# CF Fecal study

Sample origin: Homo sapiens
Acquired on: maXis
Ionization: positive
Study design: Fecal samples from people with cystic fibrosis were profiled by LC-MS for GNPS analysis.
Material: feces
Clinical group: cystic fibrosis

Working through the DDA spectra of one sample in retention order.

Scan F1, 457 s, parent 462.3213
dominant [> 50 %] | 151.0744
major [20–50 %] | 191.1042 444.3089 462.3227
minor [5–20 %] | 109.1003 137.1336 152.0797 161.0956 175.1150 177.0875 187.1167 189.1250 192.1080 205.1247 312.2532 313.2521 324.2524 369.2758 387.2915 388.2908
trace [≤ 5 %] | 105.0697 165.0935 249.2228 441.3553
Ion C27H44NO5+, likely [M+H]+ of C27H43NO5; structure open. (p = 0.96).
Structure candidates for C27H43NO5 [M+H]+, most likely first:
- Cc1c(O)cc2c(c1C)OC(C)(CCCC(C)CCCC(C)CCC(=O)NCC(=O)O)CC2 (in silico) (0.20)
- something else (0.80)
Peak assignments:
- 462.3227 C27H44NO5+ precursor
- 444.3089 C27H42NO4+
- 387.2915 C25H39O3+
- 369.2758 C25H37O2+
- 324.2524 C19H34NO3+
- 313.2521 C22H33O+
- 312.2532 C18H34NO3+
- 161.0956 C11H13O+
- 151.0744 C9H11O2+
- 109.1003 C8H13+
- 105.0697 C8H9+

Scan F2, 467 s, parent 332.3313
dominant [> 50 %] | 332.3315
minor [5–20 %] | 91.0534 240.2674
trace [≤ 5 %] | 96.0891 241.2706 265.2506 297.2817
Benzyl-dimethyl-tetradecylammonium, CCCCCCCCCCCCCC[N+](C)(C)Cc1ccccc1 or a close isomer (C23H42N, [M]+). (p = 0.96).
Structure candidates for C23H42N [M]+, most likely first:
- Benzyl-dimethyl-tetradecylammonium, CCCCCCCCCCCCCC[N+](C)(C)Cc1ccccc1 (0.96)
- something else (0.04)
Peak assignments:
- 332.3315 C23H42N+ precursor
- 240.2674 C16H34N+
- 91.0534 C7H7+

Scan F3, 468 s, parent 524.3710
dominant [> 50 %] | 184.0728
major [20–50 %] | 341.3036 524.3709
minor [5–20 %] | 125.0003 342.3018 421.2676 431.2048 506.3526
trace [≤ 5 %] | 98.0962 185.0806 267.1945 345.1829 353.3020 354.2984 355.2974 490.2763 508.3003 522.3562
The ion is C26H55NO7P+. (p = 1.00).
Peak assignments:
- 524.3709 C26H55NO7P+ precursor
- 355.2974 C25H39O+
- 342.3018 C20H40NO3+
- 341.3036 C21H41O3+
- 184.0728 C5H15NO4P+
- 125.0003 C2H6O4P+
- 98.0962 C6H12N+

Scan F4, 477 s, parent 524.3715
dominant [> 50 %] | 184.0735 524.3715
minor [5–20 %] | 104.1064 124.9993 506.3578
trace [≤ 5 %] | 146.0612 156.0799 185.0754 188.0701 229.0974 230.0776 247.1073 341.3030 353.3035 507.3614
[M+H]+ of LPC 18:0, C26H54NO7P (rule-based lipid annotation).
Peak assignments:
- 524.3715 C26H55NO7P+ precursor
- 506.3578 C26H53NO6P+
- 353.3035 C22H41O3+
- 341.3030 C21H41O3+
- 247.1073 C11H20O4P+
- 188.0701 C11H10NO2+
- 184.0735 C5H15NO4P+
- 156.0799 C11H10N+
- 124.9993 C2H6O4P+
- 104.1064 C5H14NO+

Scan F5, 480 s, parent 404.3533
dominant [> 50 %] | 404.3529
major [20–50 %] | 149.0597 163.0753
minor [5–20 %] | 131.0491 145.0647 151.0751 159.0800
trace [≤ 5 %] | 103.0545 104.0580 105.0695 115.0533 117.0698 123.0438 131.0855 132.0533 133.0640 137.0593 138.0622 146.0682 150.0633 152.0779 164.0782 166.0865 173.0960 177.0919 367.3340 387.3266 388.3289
The ion is C26H46NO2+. (p = 1.00).
Peak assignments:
- 404.3529 C26H46NO2+ precursor
- 387.3266 C26H43O2+
- 177.0919 C11H13O2+
- 173.0960 C12H13O+
- 163.0753 C10H11O2+
- 159.0800 C11H11O+
- 151.0751 C9H11O2+
- 149.0597 C9H9O2+
- 145.0647 C10H9O+
- 137.0593 C8H9O2+
- 131.0855 C10H11+
- 131.0491 C9H7O+
- 123.0438 C7H7O2+
- 117.0698 C9H9+
- 103.0545 C8H7+

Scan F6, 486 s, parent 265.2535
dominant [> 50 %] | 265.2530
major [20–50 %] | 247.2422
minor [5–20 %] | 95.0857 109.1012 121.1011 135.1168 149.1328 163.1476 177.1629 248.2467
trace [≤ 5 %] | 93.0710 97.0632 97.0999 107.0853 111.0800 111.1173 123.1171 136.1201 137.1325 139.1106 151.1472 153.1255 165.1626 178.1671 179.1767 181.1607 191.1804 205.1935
The ion is C18H33O+. (p = 1.00).
Peak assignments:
- 265.2530 C18H33O+ precursor
- 247.2422 C18H31+
- 205.1935 C15H25+
- 191.1804 C14H23+
- 177.1629 C13H21+
- 165.1626 C12H21+
- 163.1476 C12H19+
- 151.1472 C11H19+
- 149.1328 C11H17+
- 139.1106 C9H15O+
- 137.1325 C10H17+
- 135.1168 C10H15+
- 123.1171 C9H15+
- 121.1011 C9H13+
- 111.1173 C8H15+
- 111.0800 C7H11O+
- 109.1012 C8H13+
- 107.0853 C8H11+
- 97.0999 C7H13+
- 95.0857 C7H11+

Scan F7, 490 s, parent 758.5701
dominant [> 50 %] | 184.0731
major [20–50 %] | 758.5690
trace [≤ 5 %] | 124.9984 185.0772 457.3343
[M+H]+ of PC 34:2, C42H80NO8P (rule-based lipid annotation).
Peak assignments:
- 758.5690 C42H81NO8P+ precursor
- 184.0731 C5H15NO4P+

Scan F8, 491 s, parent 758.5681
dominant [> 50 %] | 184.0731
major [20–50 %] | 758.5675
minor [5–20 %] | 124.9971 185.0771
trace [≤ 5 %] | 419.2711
phosphatidylcholine; PC 34:2; C42H80NO8P; [M+H]+.
Peak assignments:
- 758.5675 C42H81NO8P+ precursor
- 184.0731 C5H15NO4P+

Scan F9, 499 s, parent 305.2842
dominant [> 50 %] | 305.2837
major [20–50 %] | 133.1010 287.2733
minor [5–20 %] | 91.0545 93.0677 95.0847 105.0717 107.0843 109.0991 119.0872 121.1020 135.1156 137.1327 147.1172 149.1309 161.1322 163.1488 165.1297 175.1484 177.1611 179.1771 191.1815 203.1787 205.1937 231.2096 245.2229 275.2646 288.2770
The ion is C21H37O+. (p = 0.99).
Peak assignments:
- 305.2837 C21H37O+ precursor
- 287.2733 C21H35+
- 231.2096 C17H27+
- 205.1937 C15H25+
- 203.1787 C15H23+
- 175.1484 C13H19+
- 163.1488 C12H19+
- 161.1322 C12H17+
- 147.1172 C11H15+
- 137.1327 C10H17+
- 135.1156 C10H15+
- 133.1010 C10H13+
- 121.1020 C9H13+
- 107.0843 C8H11+
- 95.0847 C7H11+
- 91.0545 C7H7+

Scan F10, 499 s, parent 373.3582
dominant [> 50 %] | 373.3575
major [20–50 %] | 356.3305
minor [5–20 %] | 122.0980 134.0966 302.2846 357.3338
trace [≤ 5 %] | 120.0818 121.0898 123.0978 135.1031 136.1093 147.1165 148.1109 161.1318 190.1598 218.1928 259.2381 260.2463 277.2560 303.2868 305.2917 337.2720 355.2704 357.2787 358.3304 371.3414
The ion is C25H45N2+. (p = 0.99).
Peak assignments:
- 373.3575 C25H45N2+ precursor
- 356.3305 C25H42N+
- 302.2846 C21H36N+
- 190.1598 C13H20N+
- 161.1318 C12H17+
- 148.1109 C10H14N+
- 147.1165 C11H15+
- 134.0966 C9H12N+

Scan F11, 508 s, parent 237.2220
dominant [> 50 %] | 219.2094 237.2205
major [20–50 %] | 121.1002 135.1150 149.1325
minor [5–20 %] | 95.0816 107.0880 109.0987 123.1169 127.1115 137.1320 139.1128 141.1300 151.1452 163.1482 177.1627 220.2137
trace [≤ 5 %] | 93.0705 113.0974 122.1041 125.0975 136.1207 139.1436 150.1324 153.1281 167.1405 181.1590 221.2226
The ion is C16H29O+. (p = 1.00).
Peak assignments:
- 237.2205 C16H29O+ precursor
- 219.2094 C16H27+
- 181.1590 C12H21O+
- 177.1627 C13H21+
- 163.1482 C12H19+
- 153.1281 C10H17O+
- 149.1325 C11H17+
- 137.1320 C10H17+
- 127.1115 C8H15O+
- 123.1169 C9H15+
- 121.1002 C9H13+
- 93.0705 C7H9+

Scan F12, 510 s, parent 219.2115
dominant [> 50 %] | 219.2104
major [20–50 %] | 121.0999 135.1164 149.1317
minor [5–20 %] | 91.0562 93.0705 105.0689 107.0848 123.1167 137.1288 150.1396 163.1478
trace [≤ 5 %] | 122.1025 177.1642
The ion is C16H27+. Possibly formed in the source. (p = 1.00).
Peak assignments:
- 219.2104 C16H27+ precursor
- 177.1642 C13H21+
- 163.1478 C12H19+
- 149.1317 C11H17+
- 135.1164 C10H15+
- 123.1167 C9H15+
- 121.0999 C9H13+
- 107.0848 C8H11+
- 105.0689 C8H9+
- 93.0705 C7H9+

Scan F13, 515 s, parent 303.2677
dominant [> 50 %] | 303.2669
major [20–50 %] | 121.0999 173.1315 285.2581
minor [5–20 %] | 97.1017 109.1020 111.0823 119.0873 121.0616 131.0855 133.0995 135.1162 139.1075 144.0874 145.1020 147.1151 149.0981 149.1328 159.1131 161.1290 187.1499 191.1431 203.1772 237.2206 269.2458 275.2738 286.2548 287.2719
The ion is C21H35O+. (p = 0.97).
Structure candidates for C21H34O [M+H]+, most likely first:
- CCC1CCC2C3CCC4CCCC(=O)C4(C)C3CCC12C (0.19)
- CC1CC2CCC3C4CCC(=O)C4(C)CCC3C2(C)CC1C (0.10)
- CC1CCC2(C)C(C1)CC(C)C1C3CCC(=O)C3(C)CCC12 (0.08)
- something else (0.63)
Peak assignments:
- 303.2669 C21H35O+ precursor
- 285.2581 C21H33+
- 275.2738 C20H35+
- 237.2206 C16H29O+
- 191.1431 C13H19O+
- 173.1315 C13H17+
- 149.1328 C11H17+
- 145.1020 C11H13+
- 135.1162 C10H15+
- 131.0855 C10H11+
- 121.0999 C9H13+
- 109.1020 C8H13+
- 97.1017 C7H13+

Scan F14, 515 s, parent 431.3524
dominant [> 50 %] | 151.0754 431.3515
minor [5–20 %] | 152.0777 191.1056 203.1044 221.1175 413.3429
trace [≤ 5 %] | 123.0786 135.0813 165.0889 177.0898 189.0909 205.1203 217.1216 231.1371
The ion is C28H47O3+. Likely class: Prenol lipids. (p = 1.00).
Peak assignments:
- 431.3515 C28H47O3+ precursor
- 413.3429 C28H45O2+
- 231.1371 C15H19O2+
- 221.1175 C13H17O3+
- 217.1216 C14H17O2+
- 191.1056 C12H15O2+
- 177.0898 C11H13O2+
- 151.0754 C9H11O2+

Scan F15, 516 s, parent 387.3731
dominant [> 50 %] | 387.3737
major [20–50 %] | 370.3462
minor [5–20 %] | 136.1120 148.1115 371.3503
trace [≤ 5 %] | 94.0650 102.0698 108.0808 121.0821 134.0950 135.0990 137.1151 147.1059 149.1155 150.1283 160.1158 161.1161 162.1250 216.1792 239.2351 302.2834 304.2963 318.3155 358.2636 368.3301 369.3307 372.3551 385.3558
The ion is C26H47N2+. (p = 0.92).
Peak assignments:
- 387.3737 C26H47N2+ precursor
- 370.3462 C26H44N+
- 318.3155 C22H40N+
- 302.2834 C21H36N+
- 150.1283 C10H16N+
- 148.1115 C10H14N+
- 136.1120 C9H14N+
- 94.0650 C6H8N+

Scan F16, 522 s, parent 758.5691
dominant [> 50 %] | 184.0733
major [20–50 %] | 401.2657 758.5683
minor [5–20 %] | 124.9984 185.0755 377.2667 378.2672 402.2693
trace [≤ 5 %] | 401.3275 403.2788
Level 3: PC 34:2 | C42H80NO8P | [M+H]+.
Peak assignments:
- 758.5683 C42H81NO8P+ precursor
- 377.2667 C23H37O4+
- 184.0733 C5H15NO4P+

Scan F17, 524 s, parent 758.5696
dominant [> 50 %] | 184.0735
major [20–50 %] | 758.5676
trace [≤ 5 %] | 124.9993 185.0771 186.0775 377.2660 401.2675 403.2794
[M+H]+ of PC 34:2, C42H80NO8P (rule-based lipid annotation).
Peak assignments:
- 758.5676 C42H81NO8P+ precursor
- 184.0735 C5H15NO4P+

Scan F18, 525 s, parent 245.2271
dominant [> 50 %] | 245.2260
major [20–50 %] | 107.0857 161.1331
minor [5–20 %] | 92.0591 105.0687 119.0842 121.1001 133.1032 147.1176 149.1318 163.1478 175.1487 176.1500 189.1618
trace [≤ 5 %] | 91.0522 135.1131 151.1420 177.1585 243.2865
The ion is C18H29+. (p = 0.92).
Peak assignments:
- 245.2260 C18H29+ precursor
- 175.1487 C13H19+
- 163.1478 C12H19+
- 161.1331 C12H17+
- 149.1318 C11H17+
- 147.1176 C11H15+
- 121.1001 C9H13+
- 119.0842 C9H11+
- 107.0857 C8H11+
- 105.0687 C8H9+

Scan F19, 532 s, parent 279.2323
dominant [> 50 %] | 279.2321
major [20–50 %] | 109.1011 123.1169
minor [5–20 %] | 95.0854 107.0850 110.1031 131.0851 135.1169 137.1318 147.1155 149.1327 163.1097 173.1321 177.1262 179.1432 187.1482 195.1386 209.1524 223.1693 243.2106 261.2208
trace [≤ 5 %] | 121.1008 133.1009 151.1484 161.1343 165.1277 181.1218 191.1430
The ion is C18H31O2+. (p = 1.00).
Peak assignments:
- 279.2321 C18H31O2+ precursor
- 261.2208 C18H29O+
- 243.2106 C18H27+
- 223.1693 C14H23O2+
- 209.1524 C13H21O2+
- 195.1386 C12H19O2+
- 191.1430 C13H19O+
- 181.1218 C11H17O2+
- 179.1432 C12H19O+
- 177.1262 C12H17O+
- 165.1277 C11H17O+
- 151.1484 C11H19+
- 149.1327 C11H17+
- 137.1318 C10H17+
- 135.1169 C10H15+
- 133.1009 C10H13+
- 131.0851 C10H11+
- 123.1169 C9H15+
- 121.1008 C9H13+
- 109.1011 C8H13+
- 107.0850 C8H11+
- 95.0854 C7H11+

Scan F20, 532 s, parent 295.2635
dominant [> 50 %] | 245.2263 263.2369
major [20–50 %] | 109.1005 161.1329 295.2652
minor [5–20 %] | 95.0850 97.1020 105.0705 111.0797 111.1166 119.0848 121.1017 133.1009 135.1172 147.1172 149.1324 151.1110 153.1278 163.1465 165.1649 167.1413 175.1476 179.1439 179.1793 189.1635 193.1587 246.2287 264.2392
The ion is C19H35O2+. (p = 1.00).
Peak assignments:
- 295.2652 C19H35O2+ precursor
- 263.2369 C18H31O+
- 245.2263 C18H29+
- 193.1587 C13H21O+
- 179.1793 C13H23+
- 179.1439 C12H19O+
- 161.1329 C12H17+
- 153.1278 C10H17O+
- 151.1110 C10H15O+
- 149.1324 C11H17+
- 147.1172 C11H15+
- 135.1172 C10H15+
- 133.1009 C10H13+
- 121.1017 C9H13+
- 119.0848 C9H11+
- 111.1166 C8H15+
- 111.0797 C7H11O+
- 109.1005 C8H13+
- 105.0705 C8H9+
- 97.1020 C7H13+
- 95.0850 C7H11+

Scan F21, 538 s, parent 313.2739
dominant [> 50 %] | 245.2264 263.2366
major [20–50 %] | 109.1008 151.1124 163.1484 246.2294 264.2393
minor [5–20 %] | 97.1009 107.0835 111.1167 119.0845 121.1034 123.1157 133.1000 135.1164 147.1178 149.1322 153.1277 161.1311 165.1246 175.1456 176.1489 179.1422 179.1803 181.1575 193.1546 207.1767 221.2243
The ion is C19H37O3+. Likely class: Fatty Acyls. (p = 1.00).
Peak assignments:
- 263.2366 C18H31O+
- 245.2264 C18H29+
- 181.1575 C12H21O+
- 179.1803 C13H23+
- 163.1484 C12H19+
- 161.1311 C12H17+
- 153.1277 C10H17O+
- 151.1124 C10H15O+
- 149.1322 C11H17+
- 135.1164 C10H15+
- 133.1000 C10H13+
- 123.1157 C9H15+
- 119.0845 C9H11+
- 111.1167 C8H15+
- 109.1008 C8H13+
- 97.1009 C7H13+

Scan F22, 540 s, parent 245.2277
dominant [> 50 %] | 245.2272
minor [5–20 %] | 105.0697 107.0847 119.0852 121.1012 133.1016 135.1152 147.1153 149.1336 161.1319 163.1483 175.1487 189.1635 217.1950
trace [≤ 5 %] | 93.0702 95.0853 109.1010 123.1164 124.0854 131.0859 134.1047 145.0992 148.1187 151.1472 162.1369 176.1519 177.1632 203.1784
The ion is C18H29+. (p = 1.00).
Structure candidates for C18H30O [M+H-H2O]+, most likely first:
- octadeca-7,9,12,15-tetraen-6-ol, CCC=CCC=CCC=CC=CC(O)CCCCC (0.30)
- octadeca-6,10,12,15-tetraen-9-ol, CCC=CCC=CC=CC(O)CC=CCCCCC (0.19)
- octadeca-4,6,9,12-tetraen-3-ol, CCCCCC=CCC=CCC=CC=CC(O)CC (0.08)
- octadeca-3,5,9,12-tetraen-7-ol, CCC=CC=CC(O)CC=CCC=CCCCCC (0.04)
- something else (0.39)
Peak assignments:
- 245.2272 C18H29+ precursor
- 217.1950 C16H25+
- 203.1784 C15H23+
- 189.1635 C14H21+
- 177.1632 C13H21+
- 175.1487 C13H19+
- 163.1483 C12H19+
- 161.1319 C12H17+
- 151.1472 C11H19+
- 133.1016 C10H13+
- 131.0859 C10H11+
- 123.1164 C9H15+
- 121.1012 C9H13+
- 119.0852 C9H11+
- 109.1010 C8H13+
- 107.0847 C8H11+
- 105.0697 C8H9+
- 95.0853 C7H11+
- 93.0702 C7H9+
